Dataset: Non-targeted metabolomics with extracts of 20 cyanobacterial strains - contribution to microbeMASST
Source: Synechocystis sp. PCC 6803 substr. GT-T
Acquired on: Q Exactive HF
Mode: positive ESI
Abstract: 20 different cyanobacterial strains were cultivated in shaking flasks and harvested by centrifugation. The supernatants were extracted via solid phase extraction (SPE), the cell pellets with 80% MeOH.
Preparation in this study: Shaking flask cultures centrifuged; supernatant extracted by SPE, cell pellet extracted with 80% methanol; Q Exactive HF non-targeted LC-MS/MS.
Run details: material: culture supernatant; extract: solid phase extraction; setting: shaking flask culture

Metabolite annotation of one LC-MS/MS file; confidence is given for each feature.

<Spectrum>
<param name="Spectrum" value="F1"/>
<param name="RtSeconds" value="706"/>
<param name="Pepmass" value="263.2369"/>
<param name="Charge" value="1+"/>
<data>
  <pt mz="263.236" intensity="0.58" assignment="precursor"/>
  <pt mz="245.226" intensity="0.56" assignment="C18H29+ (loss of H2O)"/>
  <pt mz="133.101" intensity="0.30" assignment="C10H13+"/>
  <pt mz="123.117" intensity="0.28" assignment="C9H15+"/>
  <pt mz="121.102" intensity="0.24" assignment="C9H13+"/>
  <pt mz="109.102" intensity="0.62" assignment="C8H13+"/>
  <pt mz="95.086" intensity="1.00" assignment="C7H11+"/>
  <pt mz="93.070" intensity="0.26" assignment="C7H9+"/>
  <pt mz="81.070" intensity="0.91" assignment="C6H9+"/>
  <pt mz="67.055" intensity="0.54" assignment="C5H7+"/>
</data>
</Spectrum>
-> The ion is C18H31O+. Class: Fatty Acyls. Estimated probability 1.00.

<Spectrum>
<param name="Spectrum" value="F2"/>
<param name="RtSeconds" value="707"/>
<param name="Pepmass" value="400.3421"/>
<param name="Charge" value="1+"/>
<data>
  <pt mz="378.858" intensity="0.06"/>
  <pt mz="311.293" intensity="0.07"/>
  <pt mz="131.148" intensity="0.06"/>
  <pt mz="74.097" intensity="1.00" assignment="C4H12N+"/>
  <pt mz="57.071" intensity="0.10" assignment="C4H9+"/>
  <pt mz="50.993" intensity="0.06"/>
</data>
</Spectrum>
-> The ion is C23H46NO4+. Estimated probability 0.99.

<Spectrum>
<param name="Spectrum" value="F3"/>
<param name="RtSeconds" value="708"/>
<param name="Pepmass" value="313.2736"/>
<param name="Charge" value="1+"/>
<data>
  <pt mz="313.274" intensity="0.61" assignment="precursor"/>
  <pt mz="95.086" intensity="0.39" assignment="C7H11+"/>
  <pt mz="85.102" intensity="0.39" assignment="C6H13+"/>
  <pt mz="83.086" intensity="0.23" assignment="C6H11+"/>
  <pt mz="81.070" intensity="0.24" assignment="C6H9+"/>
  <pt mz="71.086" intensity="0.67" assignment="C5H11+"/>
  <pt mz="69.070" intensity="0.20" assignment="C5H9+"/>
  <pt mz="67.055" intensity="0.18" assignment="C5H7+"/>
  <pt mz="57.071" intensity="1.00" assignment="C4H9+"/>
  <pt mz="57.034" intensity="0.26" assignment="C3H5O+"/>
</data>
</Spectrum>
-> The ion is C19H37O3+. Class: Glycerolipids. Estimated probability 1.00.

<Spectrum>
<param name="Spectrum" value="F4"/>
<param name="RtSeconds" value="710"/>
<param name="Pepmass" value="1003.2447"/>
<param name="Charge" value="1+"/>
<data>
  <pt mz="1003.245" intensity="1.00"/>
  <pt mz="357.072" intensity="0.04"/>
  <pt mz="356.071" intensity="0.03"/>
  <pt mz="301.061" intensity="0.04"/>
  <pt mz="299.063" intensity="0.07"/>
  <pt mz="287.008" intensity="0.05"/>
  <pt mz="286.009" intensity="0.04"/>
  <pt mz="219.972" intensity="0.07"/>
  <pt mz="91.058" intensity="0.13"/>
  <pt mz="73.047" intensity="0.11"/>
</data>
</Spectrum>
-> Unknown.

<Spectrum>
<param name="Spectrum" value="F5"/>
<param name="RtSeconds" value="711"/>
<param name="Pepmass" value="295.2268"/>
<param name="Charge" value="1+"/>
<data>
  <pt mz="277.216" intensity="0.37"/>
  <pt mz="133.101" intensity="0.35" assignment="C10H13+"/>
  <pt mz="119.086" intensity="0.31" assignment="C9H11+"/>
  <pt mz="109.102" intensity="0.44" assignment="C8H13+"/>
  <pt mz="107.086" intensity="0.30" assignment="C8H11+"/>
  <pt mz="95.086" intensity="1.00" assignment="C7H11+"/>
  <pt mz="93.070" intensity="0.52" assignment="C7H9+"/>
  <pt mz="81.070" intensity="0.97" assignment="C6H9+"/>
  <pt mz="69.070" intensity="0.46" assignment="C5H9+"/>
  <pt mz="67.055" intensity="0.81" assignment="C5H7+"/>
</data>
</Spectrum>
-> The ion is C18H31O3+. Estimated probability 1.00.

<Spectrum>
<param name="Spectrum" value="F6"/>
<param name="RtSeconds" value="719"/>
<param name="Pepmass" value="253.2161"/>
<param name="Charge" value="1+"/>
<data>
  <pt mz="225.221" intensity="1.00" assignment="C15H29O+ (loss of CO)"/>
  <pt mz="109.102" intensity="0.25" assignment="C8H13+"/>
  <pt mz="95.086" intensity="0.48" assignment="C7H11+"/>
  <pt mz="83.086" intensity="0.23" assignment="C6H11+"/>
  <pt mz="81.070" intensity="0.38" assignment="C6H9+"/>
  <pt mz="71.086" intensity="0.21" assignment="C5H11+"/>
  <pt mz="71.050" intensity="0.56" assignment="C4H7O+"/>
  <pt mz="69.071" intensity="0.29" assignment="C5H9+"/>
  <pt mz="67.055" intensity="0.23" assignment="C5H7+"/>
  <pt mz="57.071" intensity="0.44" assignment="C4H9+"/>
</data>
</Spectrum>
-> The ion is C16H29O2+. Estimated probability 1.00.

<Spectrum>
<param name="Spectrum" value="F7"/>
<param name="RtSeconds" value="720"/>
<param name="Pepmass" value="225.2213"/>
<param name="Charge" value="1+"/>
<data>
  <pt mz="225.221" intensity="1.00" assignment="precursor"/>
  <pt mz="109.102" intensity="0.23" assignment="C8H13+"/>
  <pt mz="95.086" intensity="0.44" assignment="C7H11+"/>
  <pt mz="83.086" intensity="0.24" assignment="C6H11+"/>
  <pt mz="81.070" intensity="0.37" assignment="C6H9+"/>
  <pt mz="71.086" intensity="0.25" assignment="C5H11+"/>
  <pt mz="71.050" intensity="0.74" assignment="C4H7O+"/>
  <pt mz="69.071" intensity="0.23" assignment="C5H9+"/>
  <pt mz="67.055" intensity="0.24" assignment="C5H7+"/>
  <pt mz="57.071" intensity="0.53" assignment="C4H9+"/>
</data>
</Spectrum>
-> The ion is C15H29O+. Estimated probability 1.00.
Candidates, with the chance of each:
pentadec-2-en-4-one, CC=CC(=O)CCCCCCCCCCC as [M+H]+: 0.08
2-hydroxypentadecan-4-one, CCCCCCCCCCCC(=O)CC(C)O as [M+H-H2O]+: 0.04
1-hydroxypentadecan-4-one, CCCCCCCCCCCC(=O)CCCO as [M+H-H2O]+: 0.03
pentadec-3-en-2-one, CCCCCCCCCCCC=CC(C)=O as [M+H]+: 0.03
something else: 0.82

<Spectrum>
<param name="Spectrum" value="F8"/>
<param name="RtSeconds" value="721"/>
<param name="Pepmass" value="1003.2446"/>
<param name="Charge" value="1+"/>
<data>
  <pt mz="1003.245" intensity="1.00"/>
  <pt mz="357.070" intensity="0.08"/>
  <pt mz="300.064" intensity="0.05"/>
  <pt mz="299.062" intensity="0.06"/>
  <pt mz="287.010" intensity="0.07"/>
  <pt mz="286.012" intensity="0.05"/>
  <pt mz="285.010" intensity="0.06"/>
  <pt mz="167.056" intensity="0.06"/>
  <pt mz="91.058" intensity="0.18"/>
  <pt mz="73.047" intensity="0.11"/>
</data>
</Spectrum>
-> Unassigned.

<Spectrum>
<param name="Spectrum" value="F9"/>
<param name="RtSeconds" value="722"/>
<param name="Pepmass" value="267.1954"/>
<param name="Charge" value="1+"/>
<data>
  <pt mz="267.195" intensity="1.00" assignment="precursor"/>
  <pt mz="211.148" intensity="0.05"/>
  <pt mz="169.102" intensity="0.03" assignment="C13H13+ (loss of C3H14O3)"/>
  <pt mz="109.102" intensity="0.04" assignment="C8H13+"/>
  <pt mz="95.086" intensity="0.06" assignment="C7H11+"/>
  <pt mz="83.086" intensity="0.04" assignment="C6H11+"/>
  <pt mz="81.070" intensity="0.05" assignment="C6H9+"/>
  <pt mz="69.070" intensity="0.06" assignment="C5H9+"/>
  <pt mz="57.070" intensity="0.04" assignment="C4H9+"/>
  <pt mz="55.055" intensity="0.03" assignment="C4H7+"/>
</data>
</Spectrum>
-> Best ion formula, uncertain: C16H27O3+. Estimated probability 0.90.

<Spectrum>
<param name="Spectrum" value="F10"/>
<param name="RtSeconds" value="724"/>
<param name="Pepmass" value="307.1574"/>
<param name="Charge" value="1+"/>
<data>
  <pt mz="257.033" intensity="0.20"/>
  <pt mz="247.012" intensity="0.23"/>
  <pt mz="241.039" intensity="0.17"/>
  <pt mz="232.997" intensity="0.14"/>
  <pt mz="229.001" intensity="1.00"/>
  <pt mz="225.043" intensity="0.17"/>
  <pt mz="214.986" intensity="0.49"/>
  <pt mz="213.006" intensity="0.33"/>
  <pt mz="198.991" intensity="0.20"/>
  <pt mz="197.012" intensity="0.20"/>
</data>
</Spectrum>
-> Unknown.

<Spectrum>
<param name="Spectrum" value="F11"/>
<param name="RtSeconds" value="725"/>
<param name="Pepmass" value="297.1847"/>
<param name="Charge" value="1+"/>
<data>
  <pt mz="283.030" intensity="0.26"/>
  <pt mz="189.127" intensity="0.18" assignment="C13H17O+"/>
  <pt mz="173.132" intensity="0.16" assignment="C13H17+"/>
  <pt mz="149.096" intensity="0.31" assignment="C10H13O+"/>
  <pt mz="135.080" intensity="0.35" assignment="C9H11O+"/>
  <pt mz="133.101" intensity="1.00" assignment="C10H13+"/>
  <pt mz="121.065" intensity="0.27" assignment="C8H9O+"/>
  <pt mz="109.065" intensity="0.16" assignment="C7H9O+"/>
  <pt mz="105.070" intensity="0.17" assignment="C8H9+"/>
  <pt mz="95.050" intensity="0.39" assignment="C6H7O+"/>
</data>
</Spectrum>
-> The ion is C20H25O2+. Estimated probability 0.99.

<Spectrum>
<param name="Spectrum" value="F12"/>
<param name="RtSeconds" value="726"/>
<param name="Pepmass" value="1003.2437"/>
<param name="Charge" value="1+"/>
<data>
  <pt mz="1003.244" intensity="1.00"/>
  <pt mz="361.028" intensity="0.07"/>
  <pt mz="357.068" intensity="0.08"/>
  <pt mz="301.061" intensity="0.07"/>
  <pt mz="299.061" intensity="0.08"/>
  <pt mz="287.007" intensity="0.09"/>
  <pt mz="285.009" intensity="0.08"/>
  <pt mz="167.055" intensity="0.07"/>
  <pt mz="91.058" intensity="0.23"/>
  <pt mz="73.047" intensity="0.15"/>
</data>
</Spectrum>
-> Unknown.

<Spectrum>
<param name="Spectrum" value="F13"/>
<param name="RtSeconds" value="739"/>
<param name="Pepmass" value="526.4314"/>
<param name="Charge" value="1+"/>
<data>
  <pt mz="333.999" intensity="0.04"/>
  <pt mz="327.201" intensity="0.07"/>
  <pt mz="303.339" intensity="0.05"/>
  <pt mz="240.120" intensity="0.04"/>
  <pt mz="218.129" intensity="0.22"/>
  <pt mz="177.112" intensity="0.14"/>
  <pt mz="133.086" intensity="0.44"/>
  <pt mz="89.060" intensity="1.00"/>
  <pt mz="74.097" intensity="0.11"/>
  <pt mz="71.086" intensity="0.07" assignment="C5H11+"/>
</data>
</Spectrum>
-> C27H60NO8+; most likely C27H56O8 as [M+NH4]+. No structure assigned. Estimated probability 0.94.
Candidates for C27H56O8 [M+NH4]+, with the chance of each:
CCCCCCCCCCCCCOCCOCCOCCOCCOCCOCCOCCO: 0.19
CCCCCCCCCCCC(C)OCCOCCOCCOCCOCCOCCOCCO (in silico): 0.10
something else: 0.71

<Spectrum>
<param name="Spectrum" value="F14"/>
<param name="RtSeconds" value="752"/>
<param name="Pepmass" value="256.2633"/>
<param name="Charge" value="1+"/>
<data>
  <pt mz="256.263" intensity="1.00" assignment="precursor"/>
  <pt mz="130.123" intensity="0.01" assignment="C7H16NO+"/>
  <pt mz="116.107" intensity="0.03" assignment="C6H14NO+"/>
  <pt mz="102.092" intensity="0.10" assignment="C5H12NO+"/>
  <pt mz="88.076" intensity="0.17" assignment="C4H10NO+"/>
  <pt mz="85.102" intensity="0.02" assignment="C6H13+"/>
  <pt mz="74.061" intensity="0.04" assignment="C3H8NO+"/>
  <pt mz="71.086" intensity="0.04" assignment="C5H11+"/>
  <pt mz="69.071" intensity="0.02" assignment="C5H9+"/>
  <pt mz="57.071" intensity="0.10" assignment="C4H9+"/>
</data>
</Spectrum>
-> Palmitamide, C16H33NO, [M+H]+, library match (level 2). SMILES C(C)CCCCCCCCCCCCCC(N)=O Lipid shorthand: FA 16:0 amide. Chain, branch and double-bond positions are not determined.

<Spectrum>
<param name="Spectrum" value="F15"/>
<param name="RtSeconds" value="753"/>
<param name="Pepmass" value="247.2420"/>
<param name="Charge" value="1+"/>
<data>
  <pt mz="247.242" intensity="0.95" assignment="precursor"/>
  <pt mz="149.132" intensity="0.57" assignment="C11H17+ (loss of C7H14)"/>
  <pt mz="135.117" intensity="1.00" assignment="C10H15+"/>
  <pt mz="121.101" intensity="0.85" assignment="C9H13+"/>
  <pt mz="109.102" intensity="0.32" assignment="C8H13+"/>
  <pt mz="107.086" intensity="0.63" assignment="C8H11+"/>
  <pt mz="95.086" intensity="0.61" assignment="C7H11+"/>
  <pt mz="93.070" intensity="0.70" assignment="C7H9+"/>
  <pt mz="81.070" intensity="0.58" assignment="C6H9+"/>
  <pt mz="67.055" intensity="0.36" assignment="C5H7+"/>
</data>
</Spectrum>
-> The ion is C18H31+. Estimated probability 1.00.

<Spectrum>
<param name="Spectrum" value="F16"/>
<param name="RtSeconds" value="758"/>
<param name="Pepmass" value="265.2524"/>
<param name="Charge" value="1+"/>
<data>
  <pt mz="265.252" intensity="0.56" assignment="precursor"/>
  <pt mz="135.117" intensity="0.42" assignment="C10H15+"/>
  <pt mz="109.101" intensity="0.36" assignment="C8H13+"/>
  <pt mz="97.102" intensity="0.72" assignment="C7H13+"/>
  <pt mz="95.086" intensity="0.69" assignment="C7H11+"/>
  <pt mz="83.086" intensity="0.91" assignment="C6H11+"/>
  <pt mz="81.070" intensity="0.61" assignment="C6H9+"/>
  <pt mz="69.071" intensity="1.00" assignment="C5H9+"/>
  <pt mz="57.071" intensity="0.34" assignment="C4H9+"/>
  <pt mz="55.055" intensity="0.46" assignment="C4H7+"/>
</data>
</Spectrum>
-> The ion is C18H33O+. Class: Fatty Acyls. Estimated probability 1.00.

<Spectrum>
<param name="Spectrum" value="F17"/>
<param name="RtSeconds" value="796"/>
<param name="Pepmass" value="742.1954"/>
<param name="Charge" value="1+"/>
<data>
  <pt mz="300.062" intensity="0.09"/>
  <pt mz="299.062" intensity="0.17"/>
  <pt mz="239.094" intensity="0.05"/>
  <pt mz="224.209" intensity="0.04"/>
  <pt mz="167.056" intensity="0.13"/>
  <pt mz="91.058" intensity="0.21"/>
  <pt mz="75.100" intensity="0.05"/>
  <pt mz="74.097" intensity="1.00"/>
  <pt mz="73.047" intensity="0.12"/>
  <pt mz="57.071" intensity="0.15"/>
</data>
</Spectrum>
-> Unknown.

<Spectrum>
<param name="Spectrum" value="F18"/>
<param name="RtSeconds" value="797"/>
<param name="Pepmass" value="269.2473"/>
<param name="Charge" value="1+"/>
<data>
  <pt mz="219.211" intensity="0.52" assignment="C16H27+ (loss of CH6O2)"/>
  <pt mz="149.133" intensity="0.45"/>
  <pt mz="135.117" intensity="0.56" assignment="C10H15+"/>
  <pt mz="121.101" intensity="0.55" assignment="C9H13+"/>
  <pt mz="97.102" intensity="0.74" assignment="C7H13+"/>
  <pt mz="95.086" intensity="0.48" assignment="C7H11+"/>
  <pt mz="83.086" intensity="0.94" assignment="C6H11+"/>
  <pt mz="81.070" intensity="0.59" assignment="C6H9+"/>
  <pt mz="69.070" intensity="1.00" assignment="C5H9+"/>
  <pt mz="57.071" intensity="0.56" assignment="C4H9+"/>
</data>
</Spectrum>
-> The ion is C17H33O2+. Class: Fatty Acyls. Estimated probability 1.00.
Candidates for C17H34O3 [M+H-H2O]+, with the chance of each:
methyl 7-hydroxyhexadecanoate, CCCCCCCCCC(O)CCCCCC(=O)OC: 0.07
methyl 10-hydroxyhexadecanoate, CCCCCCC(O)CCCCCCCCC(=O)OC: 0.07
methyl 8-hydroxyhexadecanoate, CCCCCCCCC(O)CCCCCCC(=O)OC: 0.06
methyl 6-hydroxyhexadecanoate, CCCCCCCCCCC(O)CCCCC(=O)OC: 0.05
methyl 9-hydroxyhexadecanoate, CCCCCCCC(O)CCCCCCCC(=O)OC: 0.03
something else: 0.72

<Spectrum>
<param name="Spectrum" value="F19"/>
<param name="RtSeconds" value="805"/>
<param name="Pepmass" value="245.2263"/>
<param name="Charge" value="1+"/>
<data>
  <pt mz="245.227" intensity="1.00" assignment="precursor"/>
  <pt mz="161.132" intensity="0.38" assignment="C12H17+ (loss of C6H12)"/>
  <pt mz="147.117" intensity="0.30" assignment="C11H15+ (loss of C7H14)"/>
  <pt mz="133.101" intensity="0.39" assignment="C10H13+"/>
  <pt mz="121.101" intensity="0.22" assignment="C9H13+"/>
  <pt mz="119.086" intensity="0.32" assignment="C9H11+"/>
  <pt mz="105.070" intensity="0.22" assignment="C8H9+"/>
  <pt mz="95.086" intensity="0.40" assignment="C7H11+"/>
  <pt mz="81.070" intensity="0.27" assignment="C6H9+"/>
  <pt mz="67.055" intensity="0.20" assignment="C5H7+"/>
</data>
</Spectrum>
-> The ion is C18H29+. Estimated probability 1.00.

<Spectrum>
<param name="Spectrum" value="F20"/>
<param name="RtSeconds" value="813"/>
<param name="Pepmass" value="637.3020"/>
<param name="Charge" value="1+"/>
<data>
  <pt mz="637.304" intensity="0.30" assignment="precursor"/>
  <pt mz="605.276" intensity="0.36" assignment="C36H37N4O5+ (loss of CH4O)"/>
  <pt mz="573.249" intensity="0.24"/>
  <pt mz="563.266" intensity="0.09" assignment="C34H35N4O4+ (loss of C3H6O2)"/>
  <pt mz="545.255" intensity="1.00" assignment="C34H33N4O3+ (loss of C3H8O3)"/>
  <pt mz="535.271" intensity="0.23" assignment="C33H35N4O3+"/>
  <pt mz="503.246" intensity="0.13"/>
  <pt mz="485.234" intensity="0.06"/>
  <pt mz="219.209" intensity="0.06"/>
  <pt mz="74.097" intensity="0.10" assignment="C4H12N+"/>
</data>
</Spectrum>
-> C37H41N4O6+; most likely C37H40N4O6 as [M+H]+. No structure assigned. Class: Tetrapyrroles and derivatives. Estimated probability 0.97.
Candidates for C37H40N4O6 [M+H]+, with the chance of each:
C=Cc1c(C)c2cc3nc(c(CC(=O)OC)c4nc(cc5[nH]c(cc1[nH]2)c(C)c5CC)C(C)=C4C(=O)OC)C(=CCC(=O)OC)C3C: 0.26
C=Cc1c(C)c2cc3nc(c(CCC(=O)OC)c4nc(cc5[nH]c(cc1[nH]2)c(C)c5CC)C(C)=C4C(=O)OC)C(CCC(=O)O)=C3C: 0.03
something else: 0.71
